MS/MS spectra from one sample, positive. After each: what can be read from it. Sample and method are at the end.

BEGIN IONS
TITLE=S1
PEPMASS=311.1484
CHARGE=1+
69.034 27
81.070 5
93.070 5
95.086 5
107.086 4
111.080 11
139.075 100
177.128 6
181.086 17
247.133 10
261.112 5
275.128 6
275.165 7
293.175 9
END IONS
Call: Likely formula C16H22O6 ([M+H]+, ion C16H23O6+). (p = 0.82). Retention time: 2.9 min.
Peak assignments: 69.034 = C4H5O+; 81.070 = C6H9+; 93.070 = C7H9+; 95.086 = C7H11+; 107.086 = C8H11+; 111.080 = C7H11O+; 139.075 = C8H11O2+; 177.128 = C12H17O+; 181.086 = C10H13O3+; 247.133 = C15H19O3+ (CH2O2 + H2O lost); 261.112 = C15H17O4+ (CH6O2 lost); 275.128 = C16H19O4+ (2 H2O lost)

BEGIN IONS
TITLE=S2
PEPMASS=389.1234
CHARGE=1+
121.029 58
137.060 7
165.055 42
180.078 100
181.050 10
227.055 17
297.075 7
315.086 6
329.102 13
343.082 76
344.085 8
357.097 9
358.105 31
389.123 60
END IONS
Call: Best ion formula, uncertain: C20H21O8+. (p = 0.75). Retention time: 3.0 min.
Peak assignments: 121.029 = C7H5O2+; 137.060 = C8H9O2+; 165.055 = C9H9O3+; 180.078 = C10H12O3+•; 181.050 = C9H9O4+; 227.055 = C10H11O6+; 297.075 = C17H13O5+ (C3H8O3 lost); 315.086 = C17H15O6+ (C3H6O2 lost); 329.102 = C18H17O6+ (C2H4O2 lost); 343.082 = C18H15O7+ (C2H6O lost); 357.097 = C19H17O7+ (CH4O lost); 358.105 = C19H18O7+•; 389.123 = precursor

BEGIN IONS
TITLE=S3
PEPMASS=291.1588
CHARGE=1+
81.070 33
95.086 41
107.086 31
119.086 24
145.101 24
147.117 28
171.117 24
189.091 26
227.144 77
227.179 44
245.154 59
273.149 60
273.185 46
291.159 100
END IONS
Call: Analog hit: Damsin | C=C1C(=O)OC2C1CCC(C)C1CCC(=O)C12C | [M+H]+ | delta +42.0106 | +C2H2O. (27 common, 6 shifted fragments) That gives C17H22O4 ([M+H]+). Treat the relationship as a lead only. Retention time: 3.0 min.
Peak assignments: 81.070 = C6H9+; 95.086 = C7H11+; 107.086 = C8H11+; 119.086 = C9H11+; 171.117 = C13H15+; 189.091 = C12H13O2+; 227.144 = C16H19O+ (CH2O2 + H2O lost); 245.154 = C16H21O2+ (CH2O2 lost); 273.149 = C17H21O3+ (H2O lost); 291.159 = precursor

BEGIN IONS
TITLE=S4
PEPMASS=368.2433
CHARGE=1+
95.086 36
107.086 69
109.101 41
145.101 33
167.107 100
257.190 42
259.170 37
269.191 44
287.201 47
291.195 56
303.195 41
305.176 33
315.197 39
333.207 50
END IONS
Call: Likely formula C20H30O5 ([M+NH4]+, ion C20H34NO5+). (p = 0.99). Retention time: 3.0 min.
Peak assignments: 95.086 = C7H11+; 107.086 = C8H11+; 109.101 = C8H13+; 167.107 = C10H15O2+; 257.190 = C18H25O+; 259.170 = C17H23O2+; 269.191 = C19H25O+ (CH9NO4 lost); 287.201 = C19H27O2+ (CH7NO3 lost); 291.195 = C18H27O3+ (C2H7NO2 lost); 303.195 = C19H27O3+ (CH7NO2 lost); 305.176 = C18H25O4+ (C2H9NO lost); 315.197 = C20H27O3+ (2 H2O + NH3 lost); 333.207 = C20H29O4+ (H2O + NH3 lost)
Possible structures for C20H30O5 [M+NH4]+ (probability): CC1C(=O)C23CCC4C(C)(C(=O)O)CCCC4(C)C2(O)CC(O)C1C3: 0.07; CC1(C(=O)O)CCCC2(C)C3CCC4(CO)CC3(CCC12)CC(=O)O4: 0.06; not listed: 0.87

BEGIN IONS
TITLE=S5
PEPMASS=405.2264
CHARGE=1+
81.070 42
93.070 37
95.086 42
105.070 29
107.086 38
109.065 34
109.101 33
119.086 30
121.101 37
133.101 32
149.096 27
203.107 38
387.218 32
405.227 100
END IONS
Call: Formula only (level 4): ion C23H33O6+; adduct uncertain. Retention time: 3.0 min.
Peak assignments: 81.070 = C6H9+; 93.070 = C7H9+; 95.086 = C7H11+; 105.070 = C8H9+; 107.086 = C8H11+; 109.065 = C7H9O+; 109.101 = C8H13+; 119.086 = C9H11+; 203.107 = C13H15O2+; 387.218 = C23H31O5+ (H2O lost); 405.227 = precursor

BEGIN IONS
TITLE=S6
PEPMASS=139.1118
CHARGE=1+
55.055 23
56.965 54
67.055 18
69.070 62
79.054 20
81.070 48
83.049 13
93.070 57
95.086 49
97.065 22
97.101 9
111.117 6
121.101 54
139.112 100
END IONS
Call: Composition C9H15O+; not identified further. Possibly formed in the source. (p = 1.00). Retention time: 3.0 min.
Peak assignments: 55.055 = C4H7+ (C5H8O lost); 67.055 = C5H7+ (C4H8O lost); 69.070 = C5H9+ (C4H6O lost); 79.054 = C6H7+ (C3H8O lost); 81.070 = C6H9+ (C3H6O lost); 83.049 = C5H7O+ (C4H8 lost); 93.070 = C7H9+ (C2H6O lost); 95.086 = C7H11+ (C2H4O lost); 97.065 = C6H9O+ (C3H6 lost); 97.101 = C7H13+ (C2H2O lost); 111.117 = C8H15+ (CO lost); 139.112 = precursor

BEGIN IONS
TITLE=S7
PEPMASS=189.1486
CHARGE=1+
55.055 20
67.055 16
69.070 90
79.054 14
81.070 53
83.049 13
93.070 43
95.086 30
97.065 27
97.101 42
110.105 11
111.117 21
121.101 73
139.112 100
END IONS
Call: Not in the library, but it fragments like 10-Methoxy-10-oxodecanoic acid (COC(=O)CCCCCCCCC(=O)O) offset by -27.9949 = -CO. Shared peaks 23, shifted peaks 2. That gives C10H20O3 ([M+H]+). Treat the relationship as a lead only. Retention time: 3.0 min.
Peak assignments: 55.055 = C4H7+; 67.055 = C5H7+; 69.070 = C5H9+; 79.054 = C6H7+; 81.070 = C6H9+; 83.049 = C5H7O+; 93.070 = C7H9+ (C3H12O3 lost); 95.086 = C7H11+ (C3H10O3 lost); 97.065 = C6H9O+ (C4H12O2 lost); 97.101 = C7H13+ (C3H8O3 lost); 111.117 = C8H15+ (C2H6O3 lost); 139.112 = C9H15O+ (CH6O2 lost)

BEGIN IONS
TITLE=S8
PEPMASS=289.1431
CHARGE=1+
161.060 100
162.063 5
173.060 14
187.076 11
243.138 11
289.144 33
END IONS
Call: Composition C17H21O4+; not identified further. Likely class: Prenol lipids. (p = 1.00). Retention time: 3.0 min.
Peak assignments: 161.060 = C10H9O2+; 173.060 = C11H9O2+; 187.076 = C12H11O2+; 243.138 = C16H19O2+ (CH2O2 lost); 289.144 = precursor

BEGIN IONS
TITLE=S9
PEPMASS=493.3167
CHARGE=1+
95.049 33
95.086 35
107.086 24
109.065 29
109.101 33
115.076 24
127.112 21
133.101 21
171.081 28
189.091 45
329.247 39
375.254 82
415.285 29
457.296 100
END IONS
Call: Composition C28H45O7+; not identified further. (p = 1.00). Retention time: 3.1 min.
Peak assignments: 95.049 = C6H7O+; 95.086 = C7H11+; 107.086 = C8H11+; 109.065 = C7H9O+; 109.101 = C8H13+; 115.076 = C6H11O2+; 127.112 = C8H15O+; 171.081 = C12H11O+; 189.091 = C12H13O2+; 329.247 = C22H33O2+; 375.254 = C23H35O4+; 415.285 = C26H39O4+ (C2H6O3 lost); 457.296 = C28H41O5+ (2 H2O lost)

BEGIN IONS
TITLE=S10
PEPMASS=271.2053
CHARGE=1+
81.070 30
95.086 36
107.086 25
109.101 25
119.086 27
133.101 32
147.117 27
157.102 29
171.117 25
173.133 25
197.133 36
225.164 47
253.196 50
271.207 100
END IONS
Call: Composition C19H27O+; not identified further. (p = 1.00). Retention time: 3.1 min.
Peak assignments: 81.070 = C6H9+; 95.086 = C7H11+; 107.086 = C8H11+; 109.101 = C8H13+; 119.086 = C9H11+; 157.102 = C12H13+; 171.117 = C13H15+; 197.133 = C15H17+ (C4H10O lost); 225.164 = C17H21+ (C2H6O lost); 253.196 = C19H25+ (H2O lost); 271.207 = precursor

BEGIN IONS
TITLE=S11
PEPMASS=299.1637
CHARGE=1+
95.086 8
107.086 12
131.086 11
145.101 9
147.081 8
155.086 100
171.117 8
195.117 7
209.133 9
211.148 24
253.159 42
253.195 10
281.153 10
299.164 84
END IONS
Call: Composition C19H23O3+; not identified further. (p = 1.00). Retention time: 3.1 min.
Peak assignments: 95.086 = C7H11+; 107.086 = C8H11+; 147.081 = C10H11O+; 155.086 = C12H11+; 171.117 = C13H15+; 195.117 = C15H15+; 209.133 = C16H17+ (C3H6O3 lost); 211.148 = C16H19+ (C3H4O3 lost); 253.159 = C18H21O+ (CH2O2 lost); 281.153 = C19H21O2+ (H2O lost); 299.164 = precursor

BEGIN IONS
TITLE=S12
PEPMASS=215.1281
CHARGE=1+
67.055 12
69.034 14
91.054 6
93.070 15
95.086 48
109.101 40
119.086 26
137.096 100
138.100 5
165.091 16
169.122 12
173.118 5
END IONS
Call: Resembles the [M+H]+ spectrum of 10-Methoxy-10-oxodecanoic acid (COC(=O)CCCCCCCCC(=O)O, m/z 217.1434); the precursor differs by -H2. 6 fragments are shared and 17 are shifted. Ion C11H19O4+, neutral C11H18O4. Treat the relationship as a lead only. Retention time: 3.1 min.
Peak assignments: 67.055 = C5H7+; 69.034 = C4H5O+; 91.054 = C7H7+; 93.070 = C7H9+; 95.086 = C7H11+; 109.101 = C8H13+; 119.086 = C9H11+ (C2H8O4 lost); 137.096 = C9H13O+ (C2H6O3 lost); 165.091 = C10H13O2+ (CH6O2 lost); 169.122 = C10H17O2+ (CH2O2 lost)

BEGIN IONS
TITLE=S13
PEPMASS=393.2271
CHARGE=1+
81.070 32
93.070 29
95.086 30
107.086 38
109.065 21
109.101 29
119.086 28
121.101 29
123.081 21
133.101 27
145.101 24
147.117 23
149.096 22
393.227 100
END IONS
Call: Likely formula C22H32O6 ([M+H]+, ion C22H33O6+). (p = 0.82). Retention time: 3.2 min.
Peak assignments: 81.070 = C6H9+; 93.070 = C7H9+; 95.086 = C7H11+; 107.086 = C8H11+; 109.065 = C7H9O+; 109.101 = C8H13+; 119.086 = C9H11+; 123.081 = C8H11O+; 393.227 = precursor
Possible structures for C22H32O6 [M+H]+ (probability): Akaeolide, CCCC1C(=O)C2CCC3(C)CC(C)C(O3)C(O)C=C(C)C(=O)CC1OC2=O: 0.09; 10-hydroperoxy-h4-neuroprostane, CCC=CCC1C2CC(OO2)C1C=CC(CC=CCC=CCCC(=O)O)OO: 0.08; 11-Hydroperoxy-H4-neuroprostane, CCC=CCC=CCC=CCC(C=CC1C2CC(OO2)C1CCC(=O)O)OO: 0.05; not listed: 0.78

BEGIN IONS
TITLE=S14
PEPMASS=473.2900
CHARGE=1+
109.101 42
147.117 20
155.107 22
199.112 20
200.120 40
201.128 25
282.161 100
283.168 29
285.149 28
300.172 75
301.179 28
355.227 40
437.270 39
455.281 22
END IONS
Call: Composition C28H41O6+; not identified further. (p = 0.99). Retention time: 3.2 min.
Peak assignments: 109.101 = C8H13+; 155.107 = C9H15O2+; 199.112 = C14H15O+; 200.120 = C14H16O+•; 201.128 = C14H17O+; 282.161 = C19H22O2+•; 285.149 = C18H21O3+; 300.172 = C19H24O3+•; 301.179 = C19H25O3+; 355.227 = C23H31O3+; 437.270 = C28H37O4+ (2 H2O lost); 455.281 = C28H39O5+ (H2O lost)

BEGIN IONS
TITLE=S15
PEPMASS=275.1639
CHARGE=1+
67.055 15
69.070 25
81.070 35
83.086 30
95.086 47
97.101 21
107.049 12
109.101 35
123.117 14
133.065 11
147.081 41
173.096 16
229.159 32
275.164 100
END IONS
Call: Composition C17H23O3+; not identified further. (p = 1.00). Retention time: 3.2 min.
Peak assignments: 67.055 = C5H7+; 69.070 = C5H9+; 81.070 = C6H9+; 83.086 = C6H11+; 95.086 = C7H11+; 97.101 = C7H13+; 107.049 = C7H7O+; 109.101 = C8H13+; 133.065 = C9H9O+; 147.081 = C10H11O+; 173.096 = C12H13O+; 229.159 = C16H21O+ (CH2O2 lost); 275.164 = precursor

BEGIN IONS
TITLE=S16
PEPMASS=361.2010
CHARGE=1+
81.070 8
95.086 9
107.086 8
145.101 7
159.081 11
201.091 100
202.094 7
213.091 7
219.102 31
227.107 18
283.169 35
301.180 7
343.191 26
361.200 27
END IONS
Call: Composition C21H29O5+; not identified further. (p = 1.00). Retention time: 3.2 min.
Peak assignments: 81.070 = C6H9+; 95.086 = C7H11+; 107.086 = C8H11+; 159.081 = C11H11O+; 201.091 = C13H13O2+; 213.091 = C14H13O2+; 219.102 = C13H15O3+; 227.107 = C15H15O2+; 283.169 = C19H23O2+ (C2H6O3 lost); 301.180 = C19H25O3+ (C2H4O2 lost); 343.191 = C21H27O4+ (H2O lost); 361.200 = precursor

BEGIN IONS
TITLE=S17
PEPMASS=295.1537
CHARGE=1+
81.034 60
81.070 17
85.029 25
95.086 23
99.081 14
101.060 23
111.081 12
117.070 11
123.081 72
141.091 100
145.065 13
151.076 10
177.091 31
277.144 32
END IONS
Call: Composition C16H23O5+; not identified further. (p = 0.98). Retention time: 3.2 min.
Peak assignments: 81.034 = C5H5O+; 81.070 = C6H9+; 85.029 = C4H5O2+; 95.086 = C7H11+; 99.081 = C6H11O+; 101.060 = C5H9O2+; 111.081 = C7H11O+; 117.070 = C9H9+; 123.081 = C8H11O+; 141.091 = C8H13O2+; 145.065 = C10H9O+; 151.076 = C9H11O2+; 177.091 = C11H13O2+; 277.144 = C16H21O4+ (H2O lost)

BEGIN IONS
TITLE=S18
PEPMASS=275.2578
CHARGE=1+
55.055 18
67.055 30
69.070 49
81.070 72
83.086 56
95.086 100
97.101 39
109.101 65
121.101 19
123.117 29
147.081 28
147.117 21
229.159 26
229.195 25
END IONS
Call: Likely formula C16H34O3 ([M+H]+, ion C16H35O3+). (p = 0.91). Retention time: 3.3 min.
Peak assignments: 55.055 = C4H7+; 67.055 = C5H7+; 69.070 = C5H9+; 81.070 = C6H9+; 83.086 = C6H11+; 95.086 = C7H11+; 97.101 = C7H13+; 109.101 = C8H13+

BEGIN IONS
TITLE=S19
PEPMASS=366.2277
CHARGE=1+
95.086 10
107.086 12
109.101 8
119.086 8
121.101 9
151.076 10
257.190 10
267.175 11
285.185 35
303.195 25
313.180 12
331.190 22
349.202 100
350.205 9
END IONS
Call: Likely formula C20H28O5 ([M+NH4]+, ion C20H32NO5+). (p = 0.95). Retention time: 3.3 min.
Peak assignments: 95.086 = C7H11+; 107.086 = C8H11+; 109.101 = C8H13+; 119.086 = C9H11+; 151.076 = C9H11O2+; 257.190 = C18H25O+; 267.175 = C19H23O+ (CH9NO4 lost); 285.185 = C19H25O2+ (CH7NO3 lost); 303.195 = C19H27O3+ (CH5NO2 lost); 313.180 = C20H25O3+ (2 H2O + NH3 lost); 331.190 = C20H27O4+ (H2O + NH3 lost); 349.202 = C20H29O5+ (NH3 lost)

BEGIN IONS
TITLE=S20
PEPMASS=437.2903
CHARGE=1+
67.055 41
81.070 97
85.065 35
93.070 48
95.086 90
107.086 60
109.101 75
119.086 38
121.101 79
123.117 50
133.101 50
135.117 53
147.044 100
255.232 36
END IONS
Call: Likely formula C25H40O6 ([M+H]+, ion C25H41O6+). (p = 0.82). Retention time: 3.3 min.
Peak assignments: 67.055 = C5H7+; 81.070 = C6H9+; 85.065 = C5H9O+; 93.070 = C7H9+; 95.086 = C7H11+; 107.086 = C8H11+; 109.101 = C8H13+; 119.086 = C9H11+; 147.044 = C9H7O2+; 255.232 = C16H31O2+

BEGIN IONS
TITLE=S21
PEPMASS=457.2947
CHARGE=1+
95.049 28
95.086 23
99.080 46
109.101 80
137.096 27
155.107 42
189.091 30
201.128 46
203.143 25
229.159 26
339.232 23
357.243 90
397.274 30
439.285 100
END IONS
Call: Composition C28H41O5+; not identified further. (p = 1.00). Retention time: 3.4 min.
Peak assignments: 95.049 = C6H7O+; 95.086 = C7H11+; 99.080 = C6H11O+; 109.101 = C8H13+; 137.096 = C9H13O+; 155.107 = C9H15O2+; 189.091 = C12H13O2+; 201.128 = C14H17O+; 203.143 = C14H19O+; 229.159 = C16H21O+; 339.232 = C23H31O2+; 357.243 = C23H33O3+; 397.274 = C26H37O3+ (C2H4O2 lost); 439.285 = C28H39O4+ (H2O lost)

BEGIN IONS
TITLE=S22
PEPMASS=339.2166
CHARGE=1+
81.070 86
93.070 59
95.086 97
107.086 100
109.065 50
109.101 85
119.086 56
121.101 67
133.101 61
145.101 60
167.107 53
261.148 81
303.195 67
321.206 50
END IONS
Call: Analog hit: FA 18:2;O3 | [M+H-2H2O]+ | delta +46.0055 | +CH2O2. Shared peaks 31, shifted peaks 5. Ion formula C19H31O5+. The formula is firmer than the structure. Retention time: 3.4 min.
Peak assignments: 81.070 = C6H9+; 93.070 = C7H9+; 95.086 = C7H11+; 107.086 = C8H11+; 109.065 = C7H9O+; 109.101 = C8H13+; 119.086 = C9H11+; 167.107 = C10H15O2+; 303.195 = C19H27O3+ (2 H2O lost); 321.206 = C19H29O4+ (H2O lost)

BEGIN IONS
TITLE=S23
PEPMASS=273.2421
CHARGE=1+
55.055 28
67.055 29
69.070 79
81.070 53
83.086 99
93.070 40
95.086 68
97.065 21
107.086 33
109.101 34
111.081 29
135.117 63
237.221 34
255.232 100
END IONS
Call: Composition C16H33O3+; not identified further. (p = 1.00). Retention time: 3.4 min.
Peak assignments: 55.055 = C4H7+; 67.055 = C5H7+; 69.070 = C5H9+; 81.070 = C6H9+; 83.086 = C6H11+; 93.070 = C7H9+; 95.086 = C7H11+; 97.065 = C6H9O+; 107.086 = C8H11+; 109.101 = C8H13+; 111.081 = C7H11O+; 237.221 = C16H29O+ (2 H2O lost); 255.232 = C16H31O2+ (H2O lost)

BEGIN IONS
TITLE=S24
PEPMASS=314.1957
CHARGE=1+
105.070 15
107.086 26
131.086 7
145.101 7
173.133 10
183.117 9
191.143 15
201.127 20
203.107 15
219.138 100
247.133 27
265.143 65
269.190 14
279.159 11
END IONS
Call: Likely formula C16H24O5 ([M+NH4]+, ion C16H28NO5+). (p = 0.98). Retention time: 3.4 min.
Peak assignments: 105.070 = C8H9+; 107.086 = C8H11+; 183.117 = C14H15+; 191.143 = C13H19O+; 201.127 = C14H17O+; 203.107 = C13H15O2+; 219.138 = C14H19O2+ (C2H9NO3 lost); 247.133 = C15H19O3+ (CH9NO2 lost); 265.143 = C15H21O4+ (CH7NO lost); 279.159 = C16H23O4+ (H2O + NH3 lost)

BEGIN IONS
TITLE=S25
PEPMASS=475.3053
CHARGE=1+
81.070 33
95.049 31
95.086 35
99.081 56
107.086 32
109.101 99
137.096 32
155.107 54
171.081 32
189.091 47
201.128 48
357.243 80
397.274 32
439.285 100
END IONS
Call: Composition C28H43O6+; not identified further. (p = 1.00). Retention time: 3.4 min.
Peak assignments: 81.070 = C6H9+; 95.049 = C6H7O+; 95.086 = C7H11+; 99.081 = C6H11O+; 107.086 = C8H11+; 109.101 = C8H13+; 137.096 = C9H13O+; 155.107 = C9H15O2+; 171.081 = C12H11O+; 189.091 = C12H13O2+; 201.128 = C14H17O+; 357.243 = C23H33O3+; 397.274 = C26H37O3+ (C2H6O3 lost); 439.285 = C28H39O4+ (2 H2O lost)

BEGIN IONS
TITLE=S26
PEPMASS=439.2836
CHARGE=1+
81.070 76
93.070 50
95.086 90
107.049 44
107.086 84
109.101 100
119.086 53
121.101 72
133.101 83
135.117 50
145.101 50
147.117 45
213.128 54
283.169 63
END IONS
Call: Composition C28H39O4+; not identified further. (p = 1.00) May be an in-source fragment of S21. Retention time: 3.4 min.
Peak assignments: 81.070 = C6H9+; 93.070 = C7H9+; 95.086 = C7H11+; 107.049 = C7H7O+; 107.086 = C8H11+; 109.101 = C8H13+; 119.086 = C9H11+; 213.128 = C15H17O+; 283.169 = C19H23O2+

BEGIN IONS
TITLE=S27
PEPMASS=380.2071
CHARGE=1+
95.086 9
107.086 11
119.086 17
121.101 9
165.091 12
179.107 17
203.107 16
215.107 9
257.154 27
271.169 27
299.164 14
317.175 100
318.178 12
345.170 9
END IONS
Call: Likely formula C20H26O6 ([M+NH4]+, ion C20H30NO6+). (p = 0.97). Retention time: 3.4 min.
Peak assignments: 95.086 = C7H11+; 107.086 = C8H11+; 119.086 = C9H11+; 165.091 = C10H13O2+; 179.107 = C11H15O2+; 203.107 = C13H15O2+; 215.107 = C14H15O2+; 257.154 = C17H21O2+; 271.169 = C18H23O2+; 299.164 = C19H23O3+ (CH7NO3 lost); 317.175 = C19H25O4+ (CH5NO2 lost); 345.170 = C20H25O5+ (H2O + NH3 lost)

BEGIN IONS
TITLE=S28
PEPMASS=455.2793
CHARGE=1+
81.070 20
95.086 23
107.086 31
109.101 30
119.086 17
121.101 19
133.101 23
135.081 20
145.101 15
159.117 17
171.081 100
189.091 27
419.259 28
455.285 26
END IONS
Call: Composition C28H39O5+; not identified further. (p = 0.99). Retention time: 3.5 min.
Peak assignments: 81.070 = C6H9+; 95.086 = C7H11+; 107.086 = C8H11+; 109.101 = C8H13+; 119.086 = C9H11+; 135.081 = C9H11O+; 171.081 = C12H11O+; 189.091 = C12H13O2+; 419.259 = C28H35O3+ (2 H2O lost); 455.285 = precursor

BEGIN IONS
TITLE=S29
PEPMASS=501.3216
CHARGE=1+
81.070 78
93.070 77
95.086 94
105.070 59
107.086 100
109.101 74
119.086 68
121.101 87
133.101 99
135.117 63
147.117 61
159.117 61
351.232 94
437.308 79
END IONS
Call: Composition C30H45O6+; not identified further. (p = 0.99). Retention time: 3.5 min.
Peak assignments: 81.070 = C6H9+; 93.070 = C7H9+; 95.086 = C7H11+; 105.070 = C8H9+; 107.086 = C8H11+; 109.101 = C8H13+; 119.086 = C9H11+; 351.232 = C24H31O2+

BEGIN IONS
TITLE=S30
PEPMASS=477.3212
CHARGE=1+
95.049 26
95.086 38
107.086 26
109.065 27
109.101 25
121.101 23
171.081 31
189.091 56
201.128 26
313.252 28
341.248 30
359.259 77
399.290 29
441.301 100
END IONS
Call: Composition C28H45O6+; not identified further. (p = 0.98). Retention time: 3.5 min.
Peak assignments: 95.049 = C6H7O+; 95.086 = C7H11+; 107.086 = C8H11+; 109.065 = C7H9O+; 109.101 = C8H13+; 171.081 = C12H11O+; 189.091 = C12H13O2+; 201.128 = C14H17O+; 313.252 = C22H33O+; 341.248 = C23H33O2+; 359.259 = C23H35O3+; 399.290 = C26H39O3+ (C2H6O3 lost); 441.301 = C28H41O4+ (2 H2O lost)

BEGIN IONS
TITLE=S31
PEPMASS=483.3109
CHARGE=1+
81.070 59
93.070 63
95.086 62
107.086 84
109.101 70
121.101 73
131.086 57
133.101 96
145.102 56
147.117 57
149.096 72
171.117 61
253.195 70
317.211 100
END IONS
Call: Composition C30H43O5+; not identified further. Another ion of the same compound would help confirm this. (p = 0.94). Retention time: 3.5 min.
Peak assignments: 81.070 = C6H9+; 93.070 = C7H9+; 95.086 = C7H11+; 107.086 = C8H11+; 109.101 = C8H13+; 171.117 = C13H15+; 253.195 = C19H25+; 317.211 = C20H29O3+

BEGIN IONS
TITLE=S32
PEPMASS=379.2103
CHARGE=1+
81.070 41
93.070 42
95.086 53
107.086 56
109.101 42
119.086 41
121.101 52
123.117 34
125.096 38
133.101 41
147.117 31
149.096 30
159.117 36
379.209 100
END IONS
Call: Likely formula C19H32O6 ([M+Na]+, ion C19H32NaO6+). (p = 0.91). Retention time: 3.5 min.
Peak assignments: 81.070 = C6H9+; 93.070 = C7H9+; 95.086 = C7H11+; 107.086 = C8H11+; 109.101 = C8H13+; 119.086 = C9H11+; 125.096 = C8H13O+; 379.209 = precursor
Possible structures for C19H32O6 [M+Na]+ (probability): CCCCCC(C=CC1C2CC(OO2)C1CCCCC(=O)OC)OO: 0.28; CCC=CCC(OO)C1CC(C=CCCCCCCC(=O)OC)OO1: 0.04; CCC1C2CC(OO2)C1C=CC(CCCCCCCC(=O)OC)OO: 0.03; not listed: 0.65

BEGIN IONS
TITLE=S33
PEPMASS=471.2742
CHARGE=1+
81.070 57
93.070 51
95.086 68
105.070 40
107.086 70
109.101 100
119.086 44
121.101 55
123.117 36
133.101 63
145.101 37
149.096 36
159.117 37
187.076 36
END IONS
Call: Composition C28H39O6+; not identified further. (p = 0.99). Retention time: 3.5 min.
Peak assignments: 81.070 = C6H9+; 93.070 = C7H9+; 95.086 = C7H11+; 105.070 = C8H9+; 107.086 = C8H11+; 109.101 = C8H13+; 119.086 = C9H11+; 187.076 = C12H11O2+

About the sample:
Source given for the study: environmental samples
Acquired on: Q Exactive
Preparation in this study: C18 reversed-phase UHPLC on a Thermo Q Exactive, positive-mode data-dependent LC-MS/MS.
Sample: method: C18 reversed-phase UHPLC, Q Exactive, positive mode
Dataset: EMP 500 Metabolomics
Keywords: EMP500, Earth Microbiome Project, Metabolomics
